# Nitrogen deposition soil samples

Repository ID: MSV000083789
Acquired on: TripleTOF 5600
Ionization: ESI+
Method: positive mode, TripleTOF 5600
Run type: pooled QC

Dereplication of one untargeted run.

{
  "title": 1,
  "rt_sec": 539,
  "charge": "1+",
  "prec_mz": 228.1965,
  "msms": [[55.055,47,"C4H7+"],[67.056,91],[79.055,38,"C6H7+"],[81.070,62,"C6H9+"],[83.086,19,"C6H11+"],[93.070,22,"C7H9+"],[95.085,100,"C7H11+"],[105.069,19],[109.101,40,"C8H13+"],[175.151,26]]
}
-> Ion formula C13H26NO2+; adduct and structure open. Confidence 1.00.

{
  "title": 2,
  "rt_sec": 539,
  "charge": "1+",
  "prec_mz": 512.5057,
  "msms": [[88.077,2,"C4H10NO+"],[102.091,2,"C5H12NO+"],[228.232,1],[256.263,27,"C16H34NO+"],[274.274,5,"C16H36NO2+"],[283.264,30,"C18H35O2+"],[311.289,1],[459.407,1],[512.502,100,"C32H66NO3+ (precursor)"]]
}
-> Ion formula C32H66NO3+; adduct and structure open. Confidence 0.99.

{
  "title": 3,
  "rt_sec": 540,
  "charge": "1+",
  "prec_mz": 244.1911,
  "msms": [[67.055,52,"C5H7+"],[77.039,42,"C6H5+"],[79.054,58,"C6H7+"],[81.070,100,"C6H9+"],[83.084,61],[86.060,44,"C4H8NO+"],[91.054,69,"C7H7+"],[93.069,65,"C7H9+"],[95.087,64],[121.101,46,"C9H13+"]]
}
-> Ion formula C13H26NO3+; adduct and structure open. Confidence 1.00.

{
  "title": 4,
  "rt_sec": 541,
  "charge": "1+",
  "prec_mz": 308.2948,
  "msms": [[55.056,38],[67.056,39],[69.071,72],[81.071,97,"C6H9+"],[83.086,57,"C6H11+"],[95.086,88,"C7H11+"],[109.101,58,"C8H13+"],[273.259,49,"C20H33+ (H2O + NH3 lost)"],[291.269,100,"C20H35O+ (NH3 lost)"],[308.295,51,"C20H38NO+ (precursor)"]]
}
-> Ion formula C20H38NO+; adduct and structure open. Confidence 1.00.

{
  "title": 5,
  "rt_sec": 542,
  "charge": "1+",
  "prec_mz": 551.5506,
  "msms": [[97.103,3],[247.242,7,"C18H31+"],[265.252,11,"C18H33O+"],[270.280,100,"C17H36NO+"],[282.281,63,"C18H36NO+"]]
}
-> Ion formula C35H71N2O2+; adduct and structure open. Confidence 0.99.

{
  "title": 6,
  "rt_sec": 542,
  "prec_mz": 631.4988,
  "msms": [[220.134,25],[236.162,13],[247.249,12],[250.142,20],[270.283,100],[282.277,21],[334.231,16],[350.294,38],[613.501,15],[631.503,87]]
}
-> Unassigned.

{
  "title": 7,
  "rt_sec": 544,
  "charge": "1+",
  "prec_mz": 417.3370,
  "msms": [[69.072,8],[105.070,8,"C8H9+"],[135.116,8,"C10H15+"],[147.117,8,"C11H15+"],[161.134,34,"C12H17+"],[173.135,10],[255.211,41,"C19H27+"],[273.223,100,"C19H29O+"],[371.238,7],[417.337,46,"C27H45O3+ (precursor)"]]
}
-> [M+H]+ of Tigogenin (C27H44O3); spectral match. CC1CCC2(OC1)OC1CC3C4CCC5CC(O)CCC5(C)C4CCC3(C)C1C2C

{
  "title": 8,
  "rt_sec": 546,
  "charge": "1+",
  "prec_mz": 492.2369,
  "msms": [[105.071,30,"C8H9+"],[107.049,35,"C7H7O+"],[133.066,42,"C9H9O+"],[145.066,33,"C10H9O+"],[147.082,15,"C10H11O+"],[159.080,17,"C11H11O+"],[163.075,58,"C10H11O2+"],[171.079,18],[325.148,20,"C23H19NO+•"],[492.237,100,"C29H34NO6+ (precursor)"]]
}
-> Ion formula C29H34NO6+; adduct and structure open. Confidence 0.99.

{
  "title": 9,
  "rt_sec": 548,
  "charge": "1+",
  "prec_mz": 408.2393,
  "msms": [[91.053,26],[105.070,20,"C8H9+"],[107.049,47,"C7H7O+"],[121.066,24],[133.066,100,"C9H9O+"],[147.079,48],[165.088,15],[181.086,96,"C10H13O3+"],[355.297,34],[355.328,17]]
}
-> Ion formula C22H34NO6+; adduct and structure open. Another ion of the same compound would help confirm this. Confidence 0.90.

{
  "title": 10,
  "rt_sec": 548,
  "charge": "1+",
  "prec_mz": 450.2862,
  "msms": [[107.051,21],[119.083,20],[133.065,100,"C9H9O+"],[145.065,16,"C10H9O+"],[147.081,48,"C10H11O+"],[163.075,16,"C10H11O2+"],[165.092,14,"C10H13O2+"],[181.085,32,"C10H13O3+"],[181.092,17],[349.159,29]]
}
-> Ion C25H40NO6+, likely [M+NH4]+ of C25H36O6; structure open. Likely class: Benzene and substituted derivatives. Confidence 0.97.

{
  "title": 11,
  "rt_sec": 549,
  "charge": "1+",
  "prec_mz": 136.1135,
  "msms": [[65.041,22],[77.038,10,"C6H5+ (C3H9N lost)"],[79.058,25],[91.055,100,"C7H7+ (C2H7N lost)"],[93.057,9],[106.068,10],[119.052,10],[120.082,40,"C8H10N+ (CH4 lost)"],[121.089,72,"C8H11N+•"],[136.114,39,"C9H14N+ (precursor)"]]
}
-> Ion formula C9H14N+; adduct and structure open. Confidence 1.00.

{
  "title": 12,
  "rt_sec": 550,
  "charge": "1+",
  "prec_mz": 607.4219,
  "msms": [[145.029,17,"C9H5O2+"],[177.055,100,"C10H9O3+"],[589.410,39,"C35H57O7+ (H2O lost)"]]
}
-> Ion C35H59O8+, likely [M+H]+ of C35H58O8; structure open. Confidence 1.00.
Chance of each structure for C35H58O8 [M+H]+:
COc1cc(C=CC(=O)OCC(O)COC(=O)CCCCCCCCCCCCCCCCCCCCCO)ccc1O (in silico) 0.13
COc1cc(C=CC(=O)OCCCCCCCCCCCCCCCCCCCCCC(=O)OCC(O)CO)ccc1O (in silico) 0.09
other 0.78

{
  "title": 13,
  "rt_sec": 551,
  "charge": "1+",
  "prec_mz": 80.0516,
  "msms": [[50.017,6],[51.025,11],[53.005,1],[53.040,31,"C4H5+ (HCN lost)"],[78.034,8],[80.050,100,"C5H6N+ (precursor)"]]
}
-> Ion formula C5H6N+; adduct and structure open. Confidence 0.91.

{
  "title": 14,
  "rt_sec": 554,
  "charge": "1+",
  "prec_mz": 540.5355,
  "msms": [[81.073,1],[102.092,2,"C5H12NO+"],[256.262,25,"C16H34NO+"],[274.274,1,"C16H36NO2+"],[283.264,2,"C18H35O2+"],[284.297,2,"C18H38NO+"],[311.295,22,"C20H39O2+"],[487.458,1],[505.389,1],[540.532,100,"C34H70NO3+ (precursor)"]]
}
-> Ion formula C34H70NO3+; adduct and structure open. Confidence 0.99.

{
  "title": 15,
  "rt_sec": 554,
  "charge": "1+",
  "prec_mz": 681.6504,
  "msms": [[100.113,9,"C6H14N+"],[364.358,19,"C24H46NO+"],[381.383,37,"C24H49N2O+"],[382.387,10],[645.627,100,"C42H81N2O2+ (2 H2O lost)"],[646.643,9],[663.639,34,"C42H83N2O3+ (H2O lost)"],[681.648,36,"C42H85N2O4+ (precursor)"]]
}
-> Ion formula C42H85N2O4+; adduct and structure open. Confidence 0.98.

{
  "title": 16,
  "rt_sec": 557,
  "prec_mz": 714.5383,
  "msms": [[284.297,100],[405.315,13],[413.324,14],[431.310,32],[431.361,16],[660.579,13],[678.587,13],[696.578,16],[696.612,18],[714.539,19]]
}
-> Unknown.

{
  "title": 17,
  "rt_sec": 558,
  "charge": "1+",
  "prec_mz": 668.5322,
  "msms": [[86.096,15,"C5H12N+"],[231.169,34],[275.276,10],[310.312,17,"C20H40NO+"],[393.348,16,"C24H45N2O2+"],[421.342,35],[439.354,18,"C25H47N2O4+"],[520.416,10],[538.420,33,"C30H56N3O5+"],[651.502,100,"C36H67N4O6+ (NH3 lost)"]]
}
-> Ion C36H70N5O6+, likely [M+NH4]+ of C36H66N4O6; structure open. Confidence 0.97.

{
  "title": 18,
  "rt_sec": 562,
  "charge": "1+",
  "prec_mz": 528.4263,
  "msms": [[95.088,7],[97.104,5],[107.082,4],[109.102,15,"C8H13+"],[119.086,6,"C9H11+"],[155.108,6,"C9H15O2+"],[229.143,52,"C12H21O4+"],[339.261,6],[339.290,41,"C21H39O3+"],[493.392,100,"C30H53O5+ (H2O + NH3 lost)"]]
}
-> Ion C30H58NO6+, likely [M+NH4]+ of C30H54O6; structure open. Confidence 0.97.

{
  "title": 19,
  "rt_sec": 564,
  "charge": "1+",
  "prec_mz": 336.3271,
  "msms": [[55.056,28],[67.055,48,"C5H7+"],[69.071,60,"C5H9+"],[81.070,74,"C6H9+"],[83.086,41,"C6H11+"],[95.086,100,"C7H11+"],[97.103,27],[109.103,45],[123.118,27,"C9H15+"],[319.294,89]]
}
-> Ion formula C22H42NO+; adduct and structure open. Confidence 0.99.

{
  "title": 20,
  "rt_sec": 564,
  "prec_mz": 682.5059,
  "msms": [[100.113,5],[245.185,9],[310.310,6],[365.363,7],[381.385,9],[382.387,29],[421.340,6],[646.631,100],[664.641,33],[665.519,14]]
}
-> Not annotated.

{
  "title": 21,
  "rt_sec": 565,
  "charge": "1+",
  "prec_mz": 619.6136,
  "msms": [[83.087,11,"C6H11+"],[95.086,11,"C7H11+"],[97.102,12,"C7H13+"],[109.102,11,"C8H13+"],[111.117,9,"C8H15+"],[135.118,14,"C10H15+"],[149.133,12,"C11H17+"],[275.273,51,"C20H35+"],[293.284,79,"C20H37O+"],[310.310,100,"C20H40NO+"]]
}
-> Ion formula C40H79N2O2+; adduct and structure open. Confidence 0.93.

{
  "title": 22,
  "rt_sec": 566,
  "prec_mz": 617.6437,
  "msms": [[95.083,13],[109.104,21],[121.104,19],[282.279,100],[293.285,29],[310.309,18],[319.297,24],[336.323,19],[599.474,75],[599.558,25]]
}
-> No annotation.

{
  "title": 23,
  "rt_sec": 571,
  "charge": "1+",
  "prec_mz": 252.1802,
  "msms": [[45.035,23],[45.040,8],[57.071,7,"C4H9+"],[73.029,100,"C3H5O2+"],[83.086,7,"C6H11+"],[89.059,30,"C4H9O2+"],[93.073,8],[101.096,14,"C6H13O+"],[133.090,21],[151.096,16,"C6H15O4+"]]
}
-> Ion formula C11H26NO5+; adduct and structure open. Likely class: Carboxylic acids and derivatives. Confidence 0.99.

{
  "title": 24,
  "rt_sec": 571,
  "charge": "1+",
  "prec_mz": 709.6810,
  "msms": [[100.113,4],[364.359,6,"C24H46NO+"],[381.383,22,"C24H49N2O+"],[392.387,5,"C26H50NO+"],[409.415,19,"C26H53N2O+"],[673.662,100,"C44H85N2O2+ (2 H2O lost)"],[691.671,30,"C44H87N2O3+ (H2O lost)"],[692.545,7],[709.679,61,"C44H89N2O4+ (precursor)"]]
}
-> Ion C44H89N2O4+, likely [M+H]+ of C44H88N2O4; structure open. Confidence 0.91.
Chance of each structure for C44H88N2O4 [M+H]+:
CCCCCCC(O)CCCCCCCCCCC(=O)NCCCCCCCCNC(=O)CCCCCCCCCCC(O)CCCCCC (in silico) 0.13
2-hydroxy-N-[4-(2-hydroxyicosanoylamino)butyl]icosanamide, CCCCCCCCCCCCCCCCCCC(O)C(=O)NCCCCNC(=O)C(O)CCCCCCCCCCCCCCCCCC 0.04
CCCCCCCCC(O)CCCCCCCCCCC(=O)NCCCCCCNC(=O)CCCCCCCCCCC(O)CCCCCC (in silico) 0.03
other 0.80

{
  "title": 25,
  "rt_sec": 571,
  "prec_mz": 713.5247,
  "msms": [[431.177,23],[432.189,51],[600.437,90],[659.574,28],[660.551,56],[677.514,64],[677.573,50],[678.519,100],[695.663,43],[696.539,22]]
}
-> No annotation.

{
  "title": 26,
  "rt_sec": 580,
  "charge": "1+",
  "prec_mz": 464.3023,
  "msms": [[105.072,35],[107.050,79,"C7H7O+"],[119.085,34,"C9H11+"],[133.067,78],[147.080,68,"C10H11O+"],[181.086,45,"C10H13O3+"],[405.227,100,"C23H33O6+ (C3H9N lost)"],[411.364,41],[423.341,28],[464.304,29,"C26H42NO6+ (precursor)"]]
}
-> Ion formula C26H42NO6+; adduct and structure open. Confidence 0.95.

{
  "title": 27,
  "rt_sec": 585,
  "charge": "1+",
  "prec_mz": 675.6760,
  "msms": [[83.086,3],[97.102,3],[303.304,15,"C22H39+"],[321.315,25,"C22H41O+"],[338.340,100,"C22H44NO+"],[675.670,4,"C44H87N2O2+ (precursor)"]]
}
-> Ion formula C44H87N2O2+; adduct and structure open. Confidence 0.98.

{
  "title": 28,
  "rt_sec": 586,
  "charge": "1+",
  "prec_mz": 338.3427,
  "msms": [[69.071,95,"C5H9+"],[81.070,67,"C6H9+"],[83.086,100,"C6H11+"],[95.086,72,"C7H11+"],[97.101,76,"C7H13+"],[121.100,50,"C9H13+"],[135.116,53,"C10H15+"],[303.303,60,"C22H39+ (H2O + NH3 lost)"],[321.313,60],[338.339,89,"C22H44NO+ (precursor)"]]
}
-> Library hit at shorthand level: FA 22:1 amide | C22H43NO | [M+H]+.

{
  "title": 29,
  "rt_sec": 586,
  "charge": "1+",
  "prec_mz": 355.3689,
  "msms": [[69.071,14],[83.086,18,"C6H11+"],[95.086,12,"C7H11+"],[97.101,11,"C7H13+"],[135.116,12,"C10H15+"],[163.149,10,"C12H19+"],[296.330,11],[303.302,23],[321.312,26],[338.340,100,"C22H44NO+ (NH3 lost)"]]
}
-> Level 3: related to FA 22:1 amide, with +H3N (+17.0265 Da). Ion formula C22H47N2O+. Suggests ammonia added, most simply the ammonium adduct of the same compound. The formula is firmer than the structure.

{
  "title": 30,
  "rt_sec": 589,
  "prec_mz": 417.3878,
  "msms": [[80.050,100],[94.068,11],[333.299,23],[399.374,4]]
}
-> No annotation.
